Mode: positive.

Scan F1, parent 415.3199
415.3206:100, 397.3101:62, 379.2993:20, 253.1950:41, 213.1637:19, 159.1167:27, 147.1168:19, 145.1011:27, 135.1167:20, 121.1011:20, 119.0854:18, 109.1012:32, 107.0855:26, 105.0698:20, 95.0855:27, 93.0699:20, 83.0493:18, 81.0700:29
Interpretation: Composition C27H43O3+; not identified further. (p = 0.98). Retention time: 4.1 min.
Fragment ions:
- 81.0700: C6H9+
- 83.0493: C5H7O+
- 93.0699: C7H9+
- 95.0855: C7H11+
- 105.0698: C8H9+
- 107.0855: C8H11+
- 109.1012: C8H13+
- 119.0854: C9H11+
- 121.1011: C9H13+
- 135.1167: C10H15+
- 147.1168: C11H15+
- 159.1167: C12H15+
- 213.1637: C16H21+
- 253.1950: C19H25+
- 379.2993: C27H39O+
- 397.3101: C27H41O2+
- 415.3206: C27H43O3+ (precursor)

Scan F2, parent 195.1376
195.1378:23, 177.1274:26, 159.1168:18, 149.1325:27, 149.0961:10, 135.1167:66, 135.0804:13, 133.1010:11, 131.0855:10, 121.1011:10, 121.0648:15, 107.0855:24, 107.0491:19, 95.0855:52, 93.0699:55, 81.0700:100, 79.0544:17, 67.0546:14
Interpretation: Composition C12H19O2+; not identified further. (p = 1.00). Retention time: 4.2 min.
Fragment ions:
- 67.0546: C5H7+
- 79.0544: C6H7+
- 81.0700: C6H9+
- 93.0699: C7H9+
- 95.0855: C7H11+
- 107.0491: C7H7O+
- 107.0855: C8H11+
- 121.0648: C8H9O+
- 121.1011: C9H13+
- 135.0804: C9H11O+
- 135.1167: C10H15+
- 149.0961: C10H13O+
- 149.1325: C11H17+
- 159.1168: C12H15+
- 177.1274: C12H17O+
- 195.1378: C12H19O2+ (precursor)

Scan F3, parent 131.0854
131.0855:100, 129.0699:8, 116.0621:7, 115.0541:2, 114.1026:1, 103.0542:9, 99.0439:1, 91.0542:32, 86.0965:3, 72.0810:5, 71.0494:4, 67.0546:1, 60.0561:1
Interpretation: Composition C10H11+; not identified further. Class: Benzene and substituted derivatives. (p = 1.00). Retention time: 4.0 min.
Fragment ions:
- 91.0542: C7H7+
- 103.0542: C8H7+
- 115.0541: C9H7+
- 116.0621: C9H8+•

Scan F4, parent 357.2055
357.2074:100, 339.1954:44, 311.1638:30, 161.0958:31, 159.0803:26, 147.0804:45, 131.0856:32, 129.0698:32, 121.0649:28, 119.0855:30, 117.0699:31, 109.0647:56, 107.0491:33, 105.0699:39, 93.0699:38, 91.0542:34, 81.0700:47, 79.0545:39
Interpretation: Composition C22H29O4+; not identified further. (p = 0.94). Retention time: 4.2 min.
Fragment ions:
- 79.0545: C6H7+
- 81.0700: C6H9+
- 91.0542: C7H7+
- 93.0699: C7H9+
- 105.0699: C8H9+
- 107.0491: C7H7O+
- 109.0647: C7H9O+
- 117.0699: C9H9+
- 119.0855: C9H11+
- 121.0649: C8H9O+
- 129.0698: C10H9+
- 147.0804: C10H11O+
- 159.0803: C11H11O+
- 161.0958: C11H13O+
- 311.1638: C20H23O3+
- 339.1954: C22H27O3+
- 357.2074: C22H29O4+ (precursor)

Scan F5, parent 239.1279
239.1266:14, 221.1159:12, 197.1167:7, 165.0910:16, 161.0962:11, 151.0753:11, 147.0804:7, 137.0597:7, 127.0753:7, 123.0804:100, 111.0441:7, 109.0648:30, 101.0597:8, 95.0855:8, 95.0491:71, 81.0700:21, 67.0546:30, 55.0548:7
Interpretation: Composition C13H19O4+; not identified further. (p = 1.00). Retention time: 3.8 min.
Fragment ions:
- 55.0548: C4H7+
- 67.0546: C5H7+
- 81.0700: C6H9+
- 95.0491: C6H7O+
- 95.0855: C7H11+
- 101.0597: C5H9O2+
- 109.0648: C7H9O+
- 111.0441: C6H7O2+
- 123.0804: C8H11O+
- 127.0753: C7H11O2+
- 137.0597: C8H9O2+
- 147.0804: C10H11O+
- 151.0753: C9H11O2+
- 161.0962: C11H13O+
- 165.0910: C10H13O2+
- 197.1167: C11H17O3+
- 239.1266: C13H19O4+ (precursor)

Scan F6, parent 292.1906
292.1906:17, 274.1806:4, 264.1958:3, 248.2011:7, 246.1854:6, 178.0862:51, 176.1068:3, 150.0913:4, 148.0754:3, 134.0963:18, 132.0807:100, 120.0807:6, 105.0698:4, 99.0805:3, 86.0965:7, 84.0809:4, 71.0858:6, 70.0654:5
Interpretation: Composition C17H26NO3+; not identified further. (p = 0.99). Retention time: 3.8 min.
Fragment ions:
- 70.0654: C4H8N+
- 71.0858: C5H11+
- 84.0809: C5H10N+
- 86.0965: C5H12N+
- 105.0698: C8H9+
- 120.0807: C8H10N+
- 132.0807: C9H10N+
- 134.0963: C9H12N+
- 150.0913: C9H12NO+
- 178.0862: C10H12NO2+
- 246.1854: C16H24NO+
- 248.2011: C16H26NO+
- 274.1806: C17H24NO2+
- 292.1906: C17H26NO3+ (precursor)

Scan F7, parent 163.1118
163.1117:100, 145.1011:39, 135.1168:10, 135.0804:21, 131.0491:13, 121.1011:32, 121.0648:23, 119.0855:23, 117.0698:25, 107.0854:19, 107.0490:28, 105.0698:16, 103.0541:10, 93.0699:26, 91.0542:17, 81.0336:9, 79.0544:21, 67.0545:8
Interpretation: Composition C11H15O+; not identified further. (p = 1.00). Retention time: 3.8 min.
Fragment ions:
- 67.0545: C5H7+
- 79.0544: C6H7+
- 81.0336: C5H5O+
- 91.0542: C7H7+
- 93.0699: C7H9+
- 103.0541: C8H7+
- 105.0698: C8H9+
- 107.0490: C7H7O+
- 107.0854: C8H11+
- 117.0698: C9H9+
- 119.0855: C9H11+
- 121.0648: C8H9O+
- 121.1011: C9H13+
- 135.0804: C9H11O+
- 135.1168: C10H15+
- 163.1117: C11H15O+ (precursor)

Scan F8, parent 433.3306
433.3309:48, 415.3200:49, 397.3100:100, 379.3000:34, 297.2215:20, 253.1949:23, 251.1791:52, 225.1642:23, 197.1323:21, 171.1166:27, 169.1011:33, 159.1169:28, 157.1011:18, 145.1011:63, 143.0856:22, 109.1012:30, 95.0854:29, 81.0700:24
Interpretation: Composition C27H45O4+; not identified further. Class: Steroids and steroid derivatives. (p = 1.00). Retention time: 4.1 min.
Fragment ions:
- 81.0700: C6H9+
- 95.0854: C7H11+
- 109.1012: C8H13+
- 143.0856: C11H11+
- 157.1011: C12H13+
- 159.1169: C12H15+
- 169.1011: C13H13+
- 171.1166: C13H15+
- 197.1323: C15H17+
- 225.1642: C17H21+
- 379.3000: C27H39O+
- 397.3100: C27H41O2+
- 415.3200: C27H43O3+
- 433.3309: C27H45O4+ (precursor)

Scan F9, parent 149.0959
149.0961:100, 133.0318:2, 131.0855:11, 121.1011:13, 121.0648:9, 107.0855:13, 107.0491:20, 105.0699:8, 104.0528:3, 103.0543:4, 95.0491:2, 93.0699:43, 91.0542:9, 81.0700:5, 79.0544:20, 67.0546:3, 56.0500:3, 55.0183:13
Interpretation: Composition C10H13O+; not identified further. (p = 1.00). Retention time: 3.9 min.
Fragment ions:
- 55.0183: C3H3O+
- 67.0546: C5H7+
- 79.0544: C6H7+
- 81.0700: C6H9+
- 91.0542: C7H7+
- 93.0699: C7H9+
- 95.0491: C6H7O+
- 103.0543: C8H7+
- 105.0699: C8H9+
- 107.0491: C7H7O+
- 107.0855: C8H11+
- 121.0648: C8H9O+
- 121.1011: C9H13+
- 149.0961: C10H13O+ (precursor)

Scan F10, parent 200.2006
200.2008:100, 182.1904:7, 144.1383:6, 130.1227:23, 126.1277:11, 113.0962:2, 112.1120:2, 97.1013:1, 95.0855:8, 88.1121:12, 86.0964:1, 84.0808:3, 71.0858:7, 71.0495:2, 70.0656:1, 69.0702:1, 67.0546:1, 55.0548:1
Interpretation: C12H26NO+; most likely C12H25NO as [M+H]+. No structure assigned. (p = 0.97). Retention time: 4.2 min.
Fragment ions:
- 67.0546: C5H7+
- 69.0702: C5H9+
- 71.0495: C4H7O+
- 71.0858: C5H11+
- 84.0808: C5H10N+
- 86.0964: C5H12N+
- 88.1121: C5H14N+
- 95.0855: C7H11+
- 112.1120: C7H14N+
- 113.0962: C7H13O+
- 126.1277: C8H16N+
- 130.1227: C7H16NO+
- 144.1383: C8H18NO+
- 182.1904: C12H24N+
- 200.2008: C12H26NO+ (precursor)

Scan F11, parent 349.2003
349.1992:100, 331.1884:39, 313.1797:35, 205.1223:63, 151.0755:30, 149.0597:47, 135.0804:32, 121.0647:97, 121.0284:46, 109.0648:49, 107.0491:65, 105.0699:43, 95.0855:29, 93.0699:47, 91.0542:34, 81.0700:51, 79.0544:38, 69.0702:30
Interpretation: Composition C20H29O5+; not identified further. (p = 1.00). Retention time: 4.1 min.
Fragment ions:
- 69.0702: C5H9+
- 79.0544: C6H7+
- 81.0700: C6H9+
- 91.0542: C7H7+
- 93.0699: C7H9+
- 95.0855: C7H11+
- 105.0699: C8H9+
- 107.0491: C7H7O+
- 109.0648: C7H9O+
- 121.0284: C7H5O2+
- 121.0647: C8H9O+
- 135.0804: C9H11O+
- 149.0597: C9H9O2+
- 151.0755: C9H11O2+
- 205.1223: C13H17O2+
- 313.1797: C20H25O3+
- 349.1992: C20H29O5+ (precursor)

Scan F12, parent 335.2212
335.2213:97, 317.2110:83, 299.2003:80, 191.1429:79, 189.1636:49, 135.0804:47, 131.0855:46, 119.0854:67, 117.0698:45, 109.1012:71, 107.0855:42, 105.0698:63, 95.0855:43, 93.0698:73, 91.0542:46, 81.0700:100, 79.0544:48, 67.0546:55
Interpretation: C20H31O4+; most likely C20H30O4 as [M+H]+. No structure assigned. (p = 0.79). Retention time: 3.9 min.
Fragment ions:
- 67.0546: C5H7+
- 79.0544: C6H7+
- 81.0700: C6H9+
- 91.0542: C7H7+
- 93.0698: C7H9+
- 95.0855: C7H11+
- 105.0698: C8H9+
- 107.0855: C8H11+
- 109.1012: C8H13+
- 117.0698: C9H9+
- 119.0854: C9H11+
- 135.0804: C9H11O+
- 189.1636: C14H21+
- 191.1429: C13H19O+
- 299.2003: C20H27O2+
- 317.2110: C20H29O3+
- 335.2213: C20H31O4+ (precursor)

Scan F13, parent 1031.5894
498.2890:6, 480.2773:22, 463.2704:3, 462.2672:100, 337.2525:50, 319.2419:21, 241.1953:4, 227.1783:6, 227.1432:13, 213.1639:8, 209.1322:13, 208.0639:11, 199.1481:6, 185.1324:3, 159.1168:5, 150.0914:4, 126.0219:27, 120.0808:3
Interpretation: Composition C52H91N2O14S2+; not identified further. Class: Steroids and steroid derivatives. (p = 1.00). Retention time: 4.0 min.
Possible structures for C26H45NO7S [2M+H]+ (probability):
- Taurocholic acid, CC(CCC(=O)NCCS(=O)(=O)O)C1CCC2C3C(O)CC4CC(O)CCC4(C)C3CC(O)C12C (0.30)
- not listed (0.70)
Fragment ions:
- 126.0219: C2H8NO3S+
- 150.0914: C9H12NO+
- 159.1168: C12H15+
- 199.1481: C15H19+
- 208.0639: C7H14NO4S+
- 213.1639: C16H21+
- 227.1432: C16H19O+
- 462.2672: C26H40NO4S+
- 480.2773: C26H42NO5S+
- 498.2890: C26H44NO6S+

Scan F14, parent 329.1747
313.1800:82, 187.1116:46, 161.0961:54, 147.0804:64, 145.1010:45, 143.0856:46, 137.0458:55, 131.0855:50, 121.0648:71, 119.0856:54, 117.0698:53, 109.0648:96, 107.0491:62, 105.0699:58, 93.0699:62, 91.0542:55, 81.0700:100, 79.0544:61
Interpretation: Composition C20H25O4+; not identified further. (p = 1.00). Retention time: 4.0 min.
Fragment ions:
- 79.0544: C6H7+
- 81.0700: C6H9+
- 91.0542: C7H7+
- 93.0699: C7H9+
- 105.0699: C8H9+
- 107.0491: C7H7O+
- 109.0648: C7H9O+
- 117.0698: C9H9+
- 119.0856: C9H11+
- 121.0648: C8H9O+
- 143.0856: C11H11+
- 147.0804: C10H11O+
- 161.0961: C11H13O+
- 187.1116: C13H15O+

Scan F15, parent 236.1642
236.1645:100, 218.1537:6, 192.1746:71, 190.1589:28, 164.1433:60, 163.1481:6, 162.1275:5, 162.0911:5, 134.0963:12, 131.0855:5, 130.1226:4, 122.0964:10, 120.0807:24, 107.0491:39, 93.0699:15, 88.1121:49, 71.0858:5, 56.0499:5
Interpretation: Composition C14H22NO2+; not identified further. (p = 0.95). Retention time: 4.0 min.
Fragment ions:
- 56.0499: C3H6N+
- 71.0858: C5H11+
- 88.1121: C5H14N+
- 93.0699: C7H9+
- 107.0491: C7H7O+
- 120.0807: C8H10N+
- 122.0964: C8H12N+
- 130.1226: C7H16NO+
- 134.0963: C9H12N+
- 162.0911: C10H12NO+
- 162.1275: C11H16N+
- 163.1481: C12H19+
- 164.1433: C11H18N+
- 190.1589: C13H20N+
- 192.1746: C13H22N+
- 218.1537: C14H20NO+
- 236.1645: C14H22NO2+ (precursor)

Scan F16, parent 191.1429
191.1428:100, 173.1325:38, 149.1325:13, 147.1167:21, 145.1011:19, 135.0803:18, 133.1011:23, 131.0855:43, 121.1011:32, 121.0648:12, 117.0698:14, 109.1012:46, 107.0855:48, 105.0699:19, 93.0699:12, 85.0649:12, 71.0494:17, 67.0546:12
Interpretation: Composition C13H19O+; not identified further. (p = 1.00). Retention time: 3.8 min.
Possible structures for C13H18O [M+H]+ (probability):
- 4-(2,6,6-trimethylcyclohex-2-en-1-ylidene)but-3-en-2-one, CC(=O)C=C=C1C(C)=CCCC1(C)C (0.23)
- 4-(6,6-dimethyl-2-bicyclo[3.1.1]hept-2-enyl)but-3-en-2-one, CC(=O)C=CC1=CCC2CC1C2(C)C (0.08)
- not listed (0.69)
Fragment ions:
- 67.0546: C5H7+
- 71.0494: C4H7O+
- 85.0649: C5H9O+
- 93.0699: C7H9+
- 105.0699: C8H9+
- 107.0855: C8H11+
- 109.1012: C8H13+
- 117.0698: C9H9+
- 121.0648: C8H9O+
- 121.1011: C9H13+
- 135.0803: C9H11O+
- 147.1167: C11H15+
- 149.1325: C11H17+
- 173.1325: C13H17+
- 191.1428: C13H19O+ (precursor)

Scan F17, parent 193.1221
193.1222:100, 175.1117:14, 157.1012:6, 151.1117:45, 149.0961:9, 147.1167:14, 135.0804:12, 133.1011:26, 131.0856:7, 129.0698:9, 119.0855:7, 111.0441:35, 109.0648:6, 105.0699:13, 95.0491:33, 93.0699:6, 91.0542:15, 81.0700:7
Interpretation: Composition C12H17O2+; not identified further. (p = 1.00). Retention time: 4.2 min.
Fragment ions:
- 81.0700: C6H9+
- 91.0542: C7H7+
- 93.0699: C7H9+
- 95.0491: C6H7O+
- 105.0699: C8H9+
- 109.0648: C7H9O+
- 111.0441: C6H7O2+
- 119.0855: C9H11+
- 129.0698: C10H9+
- 135.0804: C9H11O+
- 147.1167: C11H15+
- 149.0961: C10H13O+
- 151.1117: C10H15O+
- 157.1012: C12H13+
- 175.1117: C12H15O+
- 193.1222: C12H17O2+ (precursor)

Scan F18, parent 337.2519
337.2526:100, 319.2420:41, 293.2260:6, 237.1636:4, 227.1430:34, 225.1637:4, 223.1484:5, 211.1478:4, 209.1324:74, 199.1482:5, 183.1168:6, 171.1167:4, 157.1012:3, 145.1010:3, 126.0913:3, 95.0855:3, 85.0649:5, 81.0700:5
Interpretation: Best ion formula, uncertain: C24H33O+. (p = 0.84). Retention time: 3.9 min.
Fragment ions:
- 81.0700: C6H9+
- 85.0649: C5H9O+
- 95.0855: C7H11+
- 171.1167: C13H15+
- 183.1168: C14H15+
- 199.1482: C15H19+
- 209.1324: C16H17+
- 211.1478: C16H19+
- 223.1484: C17H19+
- 225.1637: C17H21+
- 227.1430: C16H19O+
- 237.1636: C18H21+
- 293.2260: C22H29+
- 319.2420: C24H31+
- 337.2526: C24H33O+ (precursor)

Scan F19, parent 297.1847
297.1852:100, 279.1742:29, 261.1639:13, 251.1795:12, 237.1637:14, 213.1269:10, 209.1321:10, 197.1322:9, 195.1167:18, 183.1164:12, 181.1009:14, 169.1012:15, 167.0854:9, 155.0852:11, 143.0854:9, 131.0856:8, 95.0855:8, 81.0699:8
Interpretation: Composition C20H25O2+; not identified further. (p = 1.00). Retention time: 3.8 min.
Fragment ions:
- 81.0699: C6H9+
- 95.0855: C7H11+
- 143.0854: C11H11+
- 155.0852: C12H11+
- 167.0854: C13H11+
- 169.1012: C13H13+
- 181.1009: C14H13+
- 183.1164: C14H15+
- 195.1167: C15H15+
- 197.1322: C15H17+
- 209.1321: C16H17+
- 213.1269: C15H17O+
- 237.1637: C18H21+
- 251.1795: C19H23+
- 261.1639: C20H21+
- 279.1742: C20H23O+
- 297.1852: C20H25O2+ (precursor)

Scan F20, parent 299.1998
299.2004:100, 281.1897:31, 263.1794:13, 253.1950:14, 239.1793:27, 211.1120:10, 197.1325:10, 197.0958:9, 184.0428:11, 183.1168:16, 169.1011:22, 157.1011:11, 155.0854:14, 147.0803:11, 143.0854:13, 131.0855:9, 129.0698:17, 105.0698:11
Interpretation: Composition C20H27O2+; not identified further. (p = 1.00). Retention time: 3.9 min.
Fragment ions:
- 105.0698: C8H9+
- 129.0698: C10H9+
- 143.0854: C11H11+
- 147.0803: C10H11O+
- 155.0854: C12H11+
- 157.1011: C12H13+
- 169.1011: C13H13+
- 183.1168: C14H15+
- 197.0958: C14H13O+
- 197.1325: C15H17+
- 211.1120: C15H15O+
- 239.1793: C18H23+
- 253.1950: C19H25+
- 263.1794: C20H23+
- 281.1897: C20H25O+
- 299.2004: C20H27O2+ (precursor)

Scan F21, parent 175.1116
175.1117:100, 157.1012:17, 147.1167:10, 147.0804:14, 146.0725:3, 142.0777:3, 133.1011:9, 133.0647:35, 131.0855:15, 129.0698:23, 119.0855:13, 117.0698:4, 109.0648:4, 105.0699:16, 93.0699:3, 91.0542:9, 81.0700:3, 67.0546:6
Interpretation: Composition C12H15O+; not identified further. (p = 1.00). Retention time: 4.2 min.
Fragment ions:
- 67.0546: C5H7+
- 81.0700: C6H9+
- 91.0542: C7H7+
- 93.0699: C7H9+
- 105.0699: C8H9+
- 109.0648: C7H9O+
- 117.0698: C9H9+
- 119.0855: C9H11+
- 129.0698: C10H9+
- 133.0647: C9H9O+
- 147.0804: C10H11O+
- 147.1167: C11H15+
- 157.1012: C12H13+
- 175.1117: C12H15O+ (precursor)

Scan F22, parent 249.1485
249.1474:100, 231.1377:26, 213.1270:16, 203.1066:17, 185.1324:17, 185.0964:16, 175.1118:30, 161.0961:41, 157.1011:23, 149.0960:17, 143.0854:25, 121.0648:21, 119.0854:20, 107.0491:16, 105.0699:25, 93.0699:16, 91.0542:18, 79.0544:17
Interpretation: Composition C15H21O3+; not identified further. (p = 1.00). Retention time: 4.2 min.
Fragment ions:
- 79.0544: C6H7+
- 91.0542: C7H7+
- 93.0699: C7H9+
- 105.0699: C8H9+
- 107.0491: C7H7O+
- 119.0854: C9H11+
- 121.0648: C8H9O+
- 143.0854: C11H11+
- 149.0960: C10H13O+
- 157.1011: C12H13+
- 161.0961: C11H13O+
- 175.1118: C12H15O+
- 185.0964: C13H13O+
- 185.1324: C14H17+
- 203.1066: C13H15O2+
- 213.1270: C15H17O+
- 231.1377: C15H19O2+
- 249.1474: C15H21O3+ (precursor)

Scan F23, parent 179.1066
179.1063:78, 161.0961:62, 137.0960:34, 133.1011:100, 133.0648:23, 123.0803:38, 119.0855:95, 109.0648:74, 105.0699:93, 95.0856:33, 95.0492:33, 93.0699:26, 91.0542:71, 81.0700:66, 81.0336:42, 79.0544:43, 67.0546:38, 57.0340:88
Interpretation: C11H15O2+; most likely C11H14O2 as [M+H]+. No structure assigned. (p = 0.74). Retention time: 4.0 min.
Possible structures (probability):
- Loliolide, CC1(C)CC(O)CC2(C)OC(=O)C=C12 as [M+H-H2O]+ (0.19)
- 4a,7-dimethyl-6,8a-dihydro-5H-chromen-2-one, CC1=CC2OC(=O)C=CC2(C)CC1 as [M+H]+ (0.04)
- not listed (0.77)
Fragment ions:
- 57.0340: C3H5O+
- 67.0546: C5H7+
- 79.0544: C6H7+
- 81.0336: C5H5O+
- 81.0700: C6H9+
- 91.0542: C7H7+
- 93.0699: C7H9+
- 95.0492: C6H7O+
- 95.0856: C7H11+
- 105.0699: C8H9+
- 109.0648: C7H9O+
- 119.0855: C9H11+
- 123.0803: C8H11O+
- 133.0648: C9H9O+
- 137.0960: C9H13O+
- 161.0961: C11H13O+
- 179.1063: C11H15O2+ (precursor)

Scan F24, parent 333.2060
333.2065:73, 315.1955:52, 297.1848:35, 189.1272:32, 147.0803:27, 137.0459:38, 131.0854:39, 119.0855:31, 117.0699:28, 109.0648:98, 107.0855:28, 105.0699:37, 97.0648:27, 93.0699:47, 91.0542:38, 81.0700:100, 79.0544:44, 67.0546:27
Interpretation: Composition C20H29O4+; not identified further. (p = 1.00). Retention time: 3.9 min.
Fragment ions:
- 67.0546: C5H7+
- 79.0544: C6H7+
- 81.0700: C6H9+
- 91.0542: C7H7+
- 93.0699: C7H9+
- 97.0648: C6H9O+
- 105.0699: C8H9+
- 107.0855: C8H11+
- 109.0648: C7H9O+
- 117.0699: C9H9+
- 119.0855: C9H11+
- 147.0803: C10H11O+
- 189.1272: C13H17O+
- 297.1848: C20H25O2+
- 315.1955: C20H27O3+
- 333.2065: C20H29O4+ (precursor)

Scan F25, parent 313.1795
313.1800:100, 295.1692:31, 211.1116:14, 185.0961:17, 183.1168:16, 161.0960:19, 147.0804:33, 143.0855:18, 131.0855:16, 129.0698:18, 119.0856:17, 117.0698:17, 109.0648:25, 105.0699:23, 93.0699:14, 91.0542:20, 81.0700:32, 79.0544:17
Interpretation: Precursor ion composition C20H25O3+; no structure assigned. Retention time: 4.0 min.
Fragment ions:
- 79.0544: C6H7+
- 81.0700: C6H9+
- 91.0542: C7H7+
- 93.0699: C7H9+
- 105.0699: C8H9+
- 109.0648: C7H9O+
- 117.0698: C9H9+
- 119.0856: C9H11+
- 129.0698: C10H9+
- 143.0855: C11H11+
- 147.0804: C10H11O+
- 161.0960: C11H13O+
- 183.1168: C14H15+
- 185.0961: C13H13O+
- 211.1116: C15H15O+
- 295.1692: C20H23O2+
- 313.1800: C20H25O3+ (precursor)

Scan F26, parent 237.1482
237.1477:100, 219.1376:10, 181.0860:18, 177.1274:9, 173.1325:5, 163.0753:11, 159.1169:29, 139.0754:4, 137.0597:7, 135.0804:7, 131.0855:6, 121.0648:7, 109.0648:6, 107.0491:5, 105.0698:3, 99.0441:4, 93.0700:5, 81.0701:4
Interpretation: C14H21O3+; most likely C14H20O3 as [M+H]+. No structure assigned. (p = 0.89). Retention time: 3.9 min.
Fragment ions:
- 81.0701: C6H9+
- 93.0700: C7H9+
- 99.0441: C5H7O2+
- 105.0698: C8H9+
- 107.0491: C7H7O+
- 109.0648: C7H9O+
- 121.0648: C8H9O+
- 135.0804: C9H11O+
- 137.0597: C8H9O2+
- 139.0754: C8H11O2+
- 159.1169: C12H15+
- 163.0753: C10H11O2+
- 173.1325: C13H17+
- 177.1274: C12H17O+
- 181.0860: C10H13O3+
- 219.1376: C14H19O2+
- 237.1477: C14H21O3+ (precursor)

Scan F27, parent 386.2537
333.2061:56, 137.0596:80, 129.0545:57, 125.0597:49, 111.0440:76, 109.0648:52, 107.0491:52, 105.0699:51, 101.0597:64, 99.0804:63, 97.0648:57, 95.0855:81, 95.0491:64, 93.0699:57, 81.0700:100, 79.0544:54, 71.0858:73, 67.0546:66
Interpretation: Composition C20H36NO6+; not identified further. (p = 0.91). Retention time: 4.1 min.
Fragment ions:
- 67.0546: C5H7+
- 71.0858: C5H11+
- 79.0544: C6H7+
- 81.0700: C6H9+
- 93.0699: C7H9+
- 95.0491: C6H7O+
- 95.0855: C7H11+
- 97.0648: C6H9O+
- 99.0804: C6H11O+
- 101.0597: C5H9O2+
- 105.0699: C8H9+
- 107.0491: C7H7O+
- 109.0648: C7H9O+
- 111.0440: C6H7O2+
- 125.0597: C7H9O2+
- 129.0545: C6H9O3+
- 137.0596: C8H9O2+
- 333.2061: C20H29O4+

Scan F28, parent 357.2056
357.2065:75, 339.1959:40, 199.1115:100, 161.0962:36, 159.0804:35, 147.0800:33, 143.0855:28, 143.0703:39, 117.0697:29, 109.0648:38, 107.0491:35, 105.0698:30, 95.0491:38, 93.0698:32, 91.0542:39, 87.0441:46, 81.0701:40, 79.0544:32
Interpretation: Formula only (level 4): ion C22H29O4+; adduct uncertain. Retention time: 3.8 min.
Fragment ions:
- 79.0544: C6H7+
- 81.0701: C6H9+
- 87.0441: C4H7O2+
- 91.0542: C7H7+
- 93.0698: C7H9+
- 95.0491: C6H7O+
- 105.0698: C8H9+
- 107.0491: C7H7O+
- 109.0648: C7H9O+
- 117.0697: C9H9+
- 143.0703: C7H11O3+
- 143.0855: C11H11+
- 147.0800: C10H11O+
- 159.0804: C11H11O+
- 161.0962: C11H13O+
- 199.1115: C14H15O+
- 339.1959: C22H27O3+
- 357.2065: C22H29O4+ (precursor)

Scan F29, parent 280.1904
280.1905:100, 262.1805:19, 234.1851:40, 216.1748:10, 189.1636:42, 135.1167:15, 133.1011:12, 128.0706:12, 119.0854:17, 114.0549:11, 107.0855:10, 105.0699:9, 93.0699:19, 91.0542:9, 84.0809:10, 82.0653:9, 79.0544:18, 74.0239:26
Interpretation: Composition C16H26NO3+; not identified further. (p = 0.97). Retention time: 4.2 min.
Fragment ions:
- 74.0239: C2H4NO2+
- 79.0544: C6H7+
- 82.0653: C5H8N+
- 84.0809: C5H10N+
- 91.0542: C7H7+
- 93.0699: C7H9+
- 105.0699: C8H9+
- 107.0855: C8H11+
- 114.0549: C5H8NO2+
- 119.0854: C9H11+
- 128.0706: C6H10NO2+
- 135.1167: C10H15+
- 189.1636: C14H21+
- 216.1748: C15H22N+
- 234.1851: C15H24NO+
- 262.1805: C16H24NO2+
- 280.1905: C16H26NO3+ (precursor)

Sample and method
Source given for the study: environmental samples
Mass spectrometer: Q Exactive
Run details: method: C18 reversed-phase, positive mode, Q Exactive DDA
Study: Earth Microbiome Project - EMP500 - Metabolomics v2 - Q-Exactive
